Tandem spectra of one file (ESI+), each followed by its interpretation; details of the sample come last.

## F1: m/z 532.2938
m/z 126.022, Int. 490 = C2H8NO3S+
m/z 197.135, Int. 293 = C12H21S+
m/z 199.147, Int. 291 = C15H19+
m/z 208.062, Int. 491 = C7H14NO4S+
m/z 209.136, Int. 307
m/z 227.145, Int. 491 = C13H23OS+
m/z 317.226, Int. 481 = C24H29+
m/z 335.235, Int. 1000 = C24H31O+
m/z 353.242, Int. 351
m/z 460.249, Int. 534 = C26H38NO4S+
Call: Likely formula C26H45NO8S ([M+H]+, ion C26H46NO8S+). Eluted at 216 s.
Ranked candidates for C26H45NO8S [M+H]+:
- CC(CCC(=O)NCCS(=O)(=O)O)C1CCC2(O)C3C(O)CC4CC(O)CC(O)C4(C)C3CCC12C: 0.04
- CC(CCC(=O)NCCS(=O)(=O)O)C1CCC2C3C(O)C(O)C4CC(O)CCC4(C)C3CC(O)C12C (in silico): 0.03
- CC(CCC(=O)NCCS(=O)(=O)O)C1CCC2C3C(O)CC4CC(O)CC(O)C4(C)C3CC(O)C12C (in silico): 0.03
- none of these: 0.90

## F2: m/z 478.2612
m/z 126.021, Int. 1000 = C2H8NO3S+
m/z 157.102, Int. 829 = C12H13+
m/z 197.132, Int. 569 = C15H17+
m/z 199.148, Int. 480 = C15H19+
m/z 208.064, Int. 779 = C7H14NO4S+
m/z 209.132, Int. 675 = C16H17+
m/z 211.148, Int. 624 = C16H19+
m/z 227.143, Int. 789 = C16H19O+
m/z 317.225, Int. 608 = C24H29+
m/z 335.236, Int. 948 = C24H31O+
Call: The ion is C26H40NO5S+. Eluted at 225 s.

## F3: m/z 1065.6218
m/z 381.314, Int. 177 = C27H41O+
m/z 399.324, Int. 706 = C27H43O2+
m/z 400.328, Int. 220
m/z 417.335, Int. 488
m/z 479.281, Int. 981
m/z 480.284, Int. 316
m/z 497.292, Int. 1000
m/z 498.296, Int. 309
m/z 515.302, Int. 180
m/z 533.313, Int. 164
Call: The ion is C54H97O16S2+. Eluted at 288 s.
Ranked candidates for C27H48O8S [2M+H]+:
- 5b-Cyprinol sulfate, CC(CCCC(CO)COS(=O)(=O)O)C1CCC2C3C(O)CC4CC(O)CCC4(C)C3CC(O)C12C: 0.24
- CC(CCCC(CO)COS(=O)(=O)O)C1CCC2C3C(O)CC4CC(O)CCC4(C)C3C(O)CC12C: 0.07
- CC(CCCC(C)(O)COS(=O)(=O)O)C1CCC2C3C(O)CC4CC(O)CCC4(C)C3CC(O)C12C: 0.03
- none of these: 0.66

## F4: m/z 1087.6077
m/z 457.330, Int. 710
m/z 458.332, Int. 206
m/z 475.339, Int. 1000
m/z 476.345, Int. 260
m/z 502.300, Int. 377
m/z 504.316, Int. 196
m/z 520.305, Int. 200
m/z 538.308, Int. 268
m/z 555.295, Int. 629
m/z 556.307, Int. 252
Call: The ion is C54H96NaO16S2+. Likely class: Steroids and steroid derivatives. Eluted at 288 s.

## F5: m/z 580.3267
m/z 148.003, Int. 1000
m/z 150.000, Int. 53
m/z 401.282, Int. 45
m/z 526.296, Int. 634
m/z 527.297, Int. 202
m/z 528.304, Int. 53
m/z 544.305, Int. 236
m/z 545.308, Int. 72
m/z 562.315, Int. 105 = C29H49NNaO6S+
m/z 580.329, Int. 67 = C29H51NNaO7S+ (precursor)
Call: Level 3: related to the [M+Na]+ ion of (((3a,7a,14a)-3,7,14-trihydroxy-24-oxocholan-24-yl)amino)ethanesulfonic acid, CC(CCC(=O)NCCS(=O)(=O)O)C1CCC2(O)C3C(O)CC4CC(O)CCC4(C)C3CCC12C, with +C3H6 (+42.0470 Da). (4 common, 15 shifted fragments) Formula C29H51NO7S, [M+Na]+. The link is tentative. Eluted at 294 s.

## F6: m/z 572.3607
m/z 145.102, Int. 168
m/z 159.115, Int. 207 = C12H15+
m/z 213.162, Int. 182 = C16H21+
m/z 227.180, Int. 157 = C17H23+
m/z 253.195, Int. 213 = C19H25+
m/z 255.210, Int. 138 = C19H27+
m/z 264.124, Int. 182
m/z 393.316, Int. 542
m/z 518.327, Int. 1000 = C30H48NO4S+
m/z 519.333, Int. 357
Call: Likely formula C30H53NO7S ([M+H]+, ion C30H54NO7S+). Eluted at 301 s.
Ranked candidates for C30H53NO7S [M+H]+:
- CC(CCC(C)C1CCC2C3C(O)CC4CC(O)CCC4(C)C3CC(O)C12C)C(C)C(=O)NCCS(=O)(=O)O (in silico): 0.11
- CC(C)C(CCC(C)C1CCC2C3C(O)CC4CC(O)CCC4(C)C3CC(O)C12C)C(=O)NCCS(=O)(=O)O (in silico): 0.03
- none of these: 0.86

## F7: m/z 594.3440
m/z 148.003, Int. 1000
m/z 149.004, Int. 58
m/z 255.209, Int. 41
m/z 415.298, Int. 41
m/z 540.313, Int. 397
m/z 541.314, Int. 175
m/z 558.322, Int. 176
m/z 559.326, Int. 61
m/z 576.334, Int. 105 = C30H51NNaO6S+
Call: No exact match. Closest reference: (((3a,7a,14a)-3,7,14-trihydroxy-24-oxocholan-24-yl)amino)ethanesulfonic acid, CC(CCC(=O)NCCS(=O)(=O)O)C1CCC2(O)C3C(O)CC4CC(O)CCC4(C)C3CCC12C ([M+Na]+ 538.2809), shifted by +56.0626 (+C4H8). (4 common, 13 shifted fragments) Formula C30H53NO7S, [M+Na]+. The formula is firmer than the structure. Eluted at 302 s.

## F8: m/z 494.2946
m/z 126.021, Int. 1000 = C2H8NO3S+
m/z 133.100, Int. 232 = C10H13+
m/z 173.131, Int. 254 = C13H17+
m/z 177.128, Int. 295 = C12H17O+
m/z 208.062, Int. 475 = C7H14NO4S+
m/z 213.163, Int. 237 = C16H21+
m/z 227.181, Int. 311 = C14H27S+
m/z 253.189, Int. 251
m/z 351.269, Int. 528
m/z 369.277, Int. 235 = C25H37O2+
Call: The ion is C27H44NO5S+. Eluted at 326 s.
Ranked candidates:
- CC(C1CC1C(=O)NCCS(=O)(=O)O)C1CCC2C3C(O)CC4CC(O)CCC4(C)C3CCC12C as [M+H-H2O]+: 0.13
- CC(CCC(=O)NCCS(=O)(=O)O)C1CCC2C3C(CC(O)C12C)C1(C)CCC(O)CC1CC3(C)O as [M+H-2H2O]+ (in silico): 0.07
- none of these: 0.80

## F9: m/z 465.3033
m/z 109.099, Int. 562 = C8H13+
m/z 133.101, Int. 493 = C10H13+
m/z 147.116, Int. 770 = C11H15+
m/z 149.133, Int. 446
m/z 189.161, Int. 581
m/z 201.161, Int. 590
m/z 203.179, Int. 644 = C15H23+
m/z 215.181, Int. 1000 = C13H27S+
m/z 217.195, Int. 447 = C16H25+
m/z 465.301, Int. 605 = C27H45O4S+ (precursor)
Call: Level 3: related to the [M+H-2H2O]+ ion of 5beta-Cholestane-3alpha,7alpha,26-triol, CC(CO)CCCC(C)C1CCC2C3C(O)CC4CC(O)CCC4(C)C3CCC12C, with +O3S (+79.9568 Da). 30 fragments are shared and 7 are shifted. Ion formula C27H45O4S+. Suggests sulfate added. The scaffold is a hypothesis. Eluted at 360 s.

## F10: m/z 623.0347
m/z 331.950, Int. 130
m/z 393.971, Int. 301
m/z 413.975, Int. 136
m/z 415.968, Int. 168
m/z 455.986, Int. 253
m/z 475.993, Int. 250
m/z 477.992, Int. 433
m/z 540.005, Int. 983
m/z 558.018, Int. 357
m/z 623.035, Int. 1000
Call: No annotation. Eluted at 400 s.

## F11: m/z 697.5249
m/z 146.980, Int. 320
m/z 184.071, Int. 51
m/z 492.475, Int. 59
m/z 514.457, Int. 1000
m/z 515.463, Int. 340
m/z 516.459, Int. 68
m/z 638.447, Int. 484 = C34H66NNaO6P+
m/z 639.459, Int. 217
m/z 640.466, Int. 68 = C34H68NNaO6P+
m/z 697.523, Int. 179 = C37H75N2NaO6P+ (precursor)
Call: Likely formula C37H75N2O6P ([M+Na]+, ion C37H75N2NaO6P+). Likely class: Sphingolipids. Eluted at 475 s.

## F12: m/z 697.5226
m/z 146.980, Int. 288
m/z 184.071, Int. 720
m/z 474.435, Int. 95
m/z 514.369, Int. 101
m/z 514.459, Int. 1000
m/z 515.413, Int. 150
m/z 515.458, Int. 348
m/z 638.454, Int. 552 = C34H66NNaO6P+
m/z 639.454, Int. 208
m/z 697.526, Int. 147 = C37H75N2NaO6P+ (precursor)
Call: Likely formula C37H75N2O6P ([M+Na]+, ion C37H75N2NaO6P+). Eluted at 506 s.

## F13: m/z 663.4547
m/z 158.963, Int. 78
m/z 226.948, Int. 140
m/z 383.128, Int. 84
m/z 439.201, Int. 385 = C26H32O4P+
m/z 495.264, Int. 1000 = C30H40O4P+
m/z 496.252, Int. 273
m/z 551.329, Int. 553 = C34H48O4P+
m/z 552.333, Int. 254
m/z 607.389, Int. 208 = C38H56O4P+
m/z 608.398, Int. 111
Call: Formula C42H63O4P, ion [M+H]+. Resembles Tris(2,4-di-tert-butylphenyl)phosphate (CC(C)(C)c1ccc(OP(=O)(Oc2ccc(C(C)(C)C)cc2C(C)(C)C)Oc2ccc(C(C)(C)C)cc2C(C)(C)C)c(C(C)(C)C)c1) but not peak for peak; possibly an isomer. Eluted at 589 s.

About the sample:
Source given for the study: animalia
MS platform: maXis
Preparation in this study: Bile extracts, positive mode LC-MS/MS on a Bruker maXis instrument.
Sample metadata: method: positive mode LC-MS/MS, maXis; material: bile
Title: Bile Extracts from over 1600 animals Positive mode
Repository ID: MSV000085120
